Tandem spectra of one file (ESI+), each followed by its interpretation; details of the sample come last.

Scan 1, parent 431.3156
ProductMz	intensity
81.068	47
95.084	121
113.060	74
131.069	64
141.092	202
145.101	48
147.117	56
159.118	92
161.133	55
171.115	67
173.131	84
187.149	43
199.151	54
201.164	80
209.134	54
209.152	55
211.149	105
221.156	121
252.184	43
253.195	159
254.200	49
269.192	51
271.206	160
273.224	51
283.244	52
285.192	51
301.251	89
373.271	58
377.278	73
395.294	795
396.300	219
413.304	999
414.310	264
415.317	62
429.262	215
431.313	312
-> Peaks explained: 413.304 C27H41O3+, 395.294 C27H39O2+, 271.206 C19H27O+, 141.092 C8H13O2+. The ion is C27H43O4+. Eluted at 4.5 min.

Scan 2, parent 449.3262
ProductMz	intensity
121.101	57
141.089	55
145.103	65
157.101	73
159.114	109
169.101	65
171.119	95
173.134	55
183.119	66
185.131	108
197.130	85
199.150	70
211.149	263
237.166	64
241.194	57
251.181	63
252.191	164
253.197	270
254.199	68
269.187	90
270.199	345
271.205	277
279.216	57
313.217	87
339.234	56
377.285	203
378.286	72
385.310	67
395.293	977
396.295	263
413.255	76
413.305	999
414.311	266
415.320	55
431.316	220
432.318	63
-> Peaks explained: 431.316 C27H43O4+, 413.305 C27H41O3+, 395.293 C27H39O2+, 271.205 C19H27O+, 211.149 C16H19+, 157.101 C12H13+. The ion is C27H45O5+. Eluted at 4.5 min.
Possible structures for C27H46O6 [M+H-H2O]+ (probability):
- CC(CCCC(C)C1C(O)CC2C3C(O)CC4CC(O)CCC4(C)C3CC(O)C21C)C(=O)O, p=0.10
- other, p=0.90

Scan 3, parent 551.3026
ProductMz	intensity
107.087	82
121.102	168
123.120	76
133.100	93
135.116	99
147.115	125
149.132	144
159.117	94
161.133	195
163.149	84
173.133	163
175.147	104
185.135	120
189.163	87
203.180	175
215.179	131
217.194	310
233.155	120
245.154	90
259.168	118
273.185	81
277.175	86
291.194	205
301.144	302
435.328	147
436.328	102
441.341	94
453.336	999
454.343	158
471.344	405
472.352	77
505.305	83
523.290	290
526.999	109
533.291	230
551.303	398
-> Fragment formulas: 453.336 C30H45O3+, 301.144 C18H21O4+, 291.194 C18H27O3+, 217.194 C16H25+. The ion is C30H47O7S+. Eluted at 4.5 min.

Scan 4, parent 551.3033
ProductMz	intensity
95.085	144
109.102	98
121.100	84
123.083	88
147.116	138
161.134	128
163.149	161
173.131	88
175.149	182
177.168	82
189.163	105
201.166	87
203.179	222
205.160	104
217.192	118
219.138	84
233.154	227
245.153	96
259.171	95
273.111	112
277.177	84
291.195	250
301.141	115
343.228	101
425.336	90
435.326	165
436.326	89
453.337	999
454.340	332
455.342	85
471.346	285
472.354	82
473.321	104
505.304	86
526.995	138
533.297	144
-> Peaks explained: 471.346 C30H47O4+, 453.337 C30H45O3+, 291.195 C18H27O3+. The ion is C30H47O7S+. Eluted at 4.6 min.

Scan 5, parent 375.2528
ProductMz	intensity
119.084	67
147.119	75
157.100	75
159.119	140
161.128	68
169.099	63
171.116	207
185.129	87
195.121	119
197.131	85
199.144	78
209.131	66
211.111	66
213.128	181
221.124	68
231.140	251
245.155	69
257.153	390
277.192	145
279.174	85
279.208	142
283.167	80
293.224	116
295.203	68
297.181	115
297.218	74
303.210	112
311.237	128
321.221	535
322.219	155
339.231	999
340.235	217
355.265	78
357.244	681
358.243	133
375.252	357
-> The ion is C23H35O4+. Another ion of the same compound would help confirm this. Eluted at 4.6 min.

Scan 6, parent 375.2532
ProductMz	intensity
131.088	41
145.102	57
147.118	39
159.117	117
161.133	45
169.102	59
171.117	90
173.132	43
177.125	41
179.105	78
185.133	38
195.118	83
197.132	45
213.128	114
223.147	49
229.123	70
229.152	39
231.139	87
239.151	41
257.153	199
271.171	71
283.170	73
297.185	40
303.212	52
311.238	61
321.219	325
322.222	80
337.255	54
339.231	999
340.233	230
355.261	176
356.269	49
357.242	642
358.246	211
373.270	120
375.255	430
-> Main product ions: 357.242 C23H33O3+, 339.231 C23H31O2+. The ion is C23H35O4+. Eluted at 4.6 min.
Possible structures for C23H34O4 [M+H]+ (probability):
- Digitoxigenin, CC12CCC(O)CC1CCC1C2CCC2(C)C(C3=CC(=O)OC3)CCC12O, p=0.05
- CC12CCC(O)CC1CCC1C2CC(O)C2(C)C(C3=CC(=O)OC3)CCC12, p=0.04
- CC12CCC(O)CC1CCC1(O)C2CCC2(C)C(C3=CC(=O)OC3)CCC21, p=0.04
- CC(CC(=O)O)C1CCC2C3C(=O)CC4CC(=O)CCC4(C)C3CCC12C, p=0.04
- Calcitroate, C=C1C(=CC=C2CCCC3(C)C2CCC3C(C)CC(=O)O)CC(O)CC1O, p=0.04
- other, p=0.79

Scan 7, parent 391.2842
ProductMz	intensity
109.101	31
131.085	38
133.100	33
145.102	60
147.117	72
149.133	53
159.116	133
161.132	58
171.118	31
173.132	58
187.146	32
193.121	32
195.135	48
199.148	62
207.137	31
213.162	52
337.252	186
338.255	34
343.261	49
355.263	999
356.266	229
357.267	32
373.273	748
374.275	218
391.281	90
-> Main product ions: 373.273 C24H37O3+, 355.263 C24H35O2+, 337.252 C24H33O+. The ion is C24H39O4+. Eluted at 5.0 min.

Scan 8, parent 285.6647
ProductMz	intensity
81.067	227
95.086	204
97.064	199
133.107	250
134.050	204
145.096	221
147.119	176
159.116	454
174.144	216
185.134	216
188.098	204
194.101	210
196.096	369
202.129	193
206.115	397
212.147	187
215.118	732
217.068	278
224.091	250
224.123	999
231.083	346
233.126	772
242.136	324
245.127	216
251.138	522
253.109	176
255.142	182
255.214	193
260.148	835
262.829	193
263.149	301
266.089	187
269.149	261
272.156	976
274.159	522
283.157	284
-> Not annotated. Eluted at 5.0 min.

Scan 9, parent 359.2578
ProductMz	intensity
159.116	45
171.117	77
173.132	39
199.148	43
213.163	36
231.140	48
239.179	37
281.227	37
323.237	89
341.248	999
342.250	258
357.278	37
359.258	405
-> Assigned ions: 341.248 C23H33O2+, 323.237 C23H31O+, 199.148 C15H19+, 171.117 C13H15+. The ion is C23H35O3+. Likely class: Steroids and steroid derivatives. Possibly formed in the source. Eluted at 5.1 min.

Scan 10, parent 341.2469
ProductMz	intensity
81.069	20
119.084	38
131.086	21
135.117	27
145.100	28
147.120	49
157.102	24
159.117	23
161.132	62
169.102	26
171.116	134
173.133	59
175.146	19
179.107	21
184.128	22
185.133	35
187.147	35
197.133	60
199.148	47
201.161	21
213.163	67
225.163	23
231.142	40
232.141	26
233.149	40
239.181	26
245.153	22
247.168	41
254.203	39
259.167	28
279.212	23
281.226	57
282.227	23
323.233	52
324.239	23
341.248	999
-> Fragment formulas: 213.163 C16H21+, 171.116 C13H15+, 161.132 C12H17+. The ion is C23H33O2+. Possibly formed in the source. Eluted at 5.1 min.

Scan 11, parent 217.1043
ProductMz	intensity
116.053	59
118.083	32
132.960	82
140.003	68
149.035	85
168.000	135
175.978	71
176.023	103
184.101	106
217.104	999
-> No confident match or formula. Eluted at 5.3 min.

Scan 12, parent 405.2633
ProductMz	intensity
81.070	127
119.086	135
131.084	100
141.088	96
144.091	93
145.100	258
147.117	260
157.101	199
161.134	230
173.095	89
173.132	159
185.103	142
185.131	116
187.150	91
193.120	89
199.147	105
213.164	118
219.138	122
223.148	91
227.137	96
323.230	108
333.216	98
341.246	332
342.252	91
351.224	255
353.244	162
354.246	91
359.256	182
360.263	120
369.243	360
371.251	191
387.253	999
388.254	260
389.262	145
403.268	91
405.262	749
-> Assigned ions: 387.253 C24H35O4+, 369.243 C24H33O3+, 157.101 C12H13+, 147.117 C11H15+. The ion is C24H37O5+. Eluted at 5.4 min.
Possible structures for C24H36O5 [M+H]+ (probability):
- 2beta,3beta-Dihydroxy-6-oxo-5alpha-chol-7-en-24-oic acid, CC(CCC(=O)O)C1CCC2C3=CC(=O)C4CC(O)C(O)CC4(C)C3CCC21C, p=0.21
- 3alpha-Hydroxy-1,7-dioxo-5beta-cholan-24-oic Acid, CC(CCC(=O)O)C1CCC2C3C(=O)CC4CC(O)CC(=O)C4(C)C3CCC12C, p=0.07
- 7beta-hydroxy-3,12-dioxo-5beta-cholan-24-oate, CC(CCC(=O)O)C1CCC2C3C(O)CC4CC(=O)CCC4(C)C3CC(=O)C12C, p=0.05
- other, p=0.67

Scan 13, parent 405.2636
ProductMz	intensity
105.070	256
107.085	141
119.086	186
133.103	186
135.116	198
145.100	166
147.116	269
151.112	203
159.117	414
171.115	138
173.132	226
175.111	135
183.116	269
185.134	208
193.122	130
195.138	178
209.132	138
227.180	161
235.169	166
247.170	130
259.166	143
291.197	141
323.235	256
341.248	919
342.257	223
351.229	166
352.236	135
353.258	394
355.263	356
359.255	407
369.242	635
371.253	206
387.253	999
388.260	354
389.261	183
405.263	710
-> Assigned ions: 387.253 C24H35O4+, 369.242 C24H33O3+, 341.248 C23H33O2+, 159.117 C12H15+. The ion is C24H37O5+. Eluted at 5.4 min.
Possible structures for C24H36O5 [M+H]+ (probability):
- 2beta,3beta-Dihydroxy-6-oxo-5alpha-chol-7-en-24-oic acid, CC(CCC(=O)O)C1CCC2C3=CC(=O)C4CC(O)C(O)CC4(C)C3CCC21C, p=0.14
- 6,7-diketolithocholic acid, CC(CCC(=O)O)C1CCC2C3C(=O)C(=O)C4CC(O)CCC4(C)C3CCC12C, p=0.05
- other, p=0.81

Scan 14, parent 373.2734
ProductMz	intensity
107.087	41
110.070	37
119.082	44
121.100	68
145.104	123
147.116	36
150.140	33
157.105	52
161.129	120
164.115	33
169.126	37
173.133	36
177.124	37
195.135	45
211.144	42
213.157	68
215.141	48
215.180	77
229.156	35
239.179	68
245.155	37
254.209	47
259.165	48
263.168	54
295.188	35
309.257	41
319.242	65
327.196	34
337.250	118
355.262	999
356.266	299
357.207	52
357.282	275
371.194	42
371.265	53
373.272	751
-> Fragments: 355.262 C24H35O2+, 239.179 C18H23+. The ion is C24H37O3+. Eluted at 5.7 min.

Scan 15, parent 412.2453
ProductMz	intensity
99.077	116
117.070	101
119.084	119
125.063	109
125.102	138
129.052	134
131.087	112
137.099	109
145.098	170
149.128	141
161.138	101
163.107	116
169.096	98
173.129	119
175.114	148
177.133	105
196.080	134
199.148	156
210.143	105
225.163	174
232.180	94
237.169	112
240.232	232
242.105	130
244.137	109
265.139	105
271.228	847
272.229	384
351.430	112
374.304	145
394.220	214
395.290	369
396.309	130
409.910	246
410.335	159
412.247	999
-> Fragments: 240.232 C15H30NO+, 225.163 C17H21+, 199.148 C15H19+. Level 3: LPE 13:0 | C18H38NO7P | [M+H]+. Eluted at 6.0 min.

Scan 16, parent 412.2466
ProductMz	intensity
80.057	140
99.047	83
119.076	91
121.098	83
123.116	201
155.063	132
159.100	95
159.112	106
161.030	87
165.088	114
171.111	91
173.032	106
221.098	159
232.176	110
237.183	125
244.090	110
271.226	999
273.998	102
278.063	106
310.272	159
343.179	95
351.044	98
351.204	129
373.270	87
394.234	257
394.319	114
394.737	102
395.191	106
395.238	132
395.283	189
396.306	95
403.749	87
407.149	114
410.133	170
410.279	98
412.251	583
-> Peaks explained: 394.234 C18H37NO6P+, 271.226 C16H31O3+, 123.116 C9H15+. Fragments are those of a lysophosphatidylethanolamine. Mass fits LPE 13:0, C18H38NO7P, as [M+H]+. The spectrum gives chain length, not branching or attachment site. Eluted at 6.1 min.

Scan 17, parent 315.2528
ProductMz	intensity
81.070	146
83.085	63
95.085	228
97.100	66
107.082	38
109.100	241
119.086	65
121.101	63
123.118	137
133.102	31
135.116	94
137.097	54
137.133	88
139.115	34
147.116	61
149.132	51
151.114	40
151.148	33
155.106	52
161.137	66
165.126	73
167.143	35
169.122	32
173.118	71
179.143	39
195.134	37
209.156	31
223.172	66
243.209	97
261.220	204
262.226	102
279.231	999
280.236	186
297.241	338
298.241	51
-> Peaks explained: 279.231 C18H31O2+, 109.100 C8H13+. The ion is C18H35O4+. Eluted at 6.1 min.

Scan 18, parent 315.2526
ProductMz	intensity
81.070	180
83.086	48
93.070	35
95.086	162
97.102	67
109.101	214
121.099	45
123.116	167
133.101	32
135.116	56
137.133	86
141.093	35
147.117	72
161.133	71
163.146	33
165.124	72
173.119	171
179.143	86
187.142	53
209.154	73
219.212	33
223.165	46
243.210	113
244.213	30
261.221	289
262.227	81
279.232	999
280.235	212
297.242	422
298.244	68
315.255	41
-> Peaks explained: 297.242 C18H33O3+, 279.232 C18H31O2+. The ion is C18H35O4+. Eluted at 6.1 min.

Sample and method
Organism or sample type: Mus musculus
MS platform: maXis
Project: CalTech murine model autism study
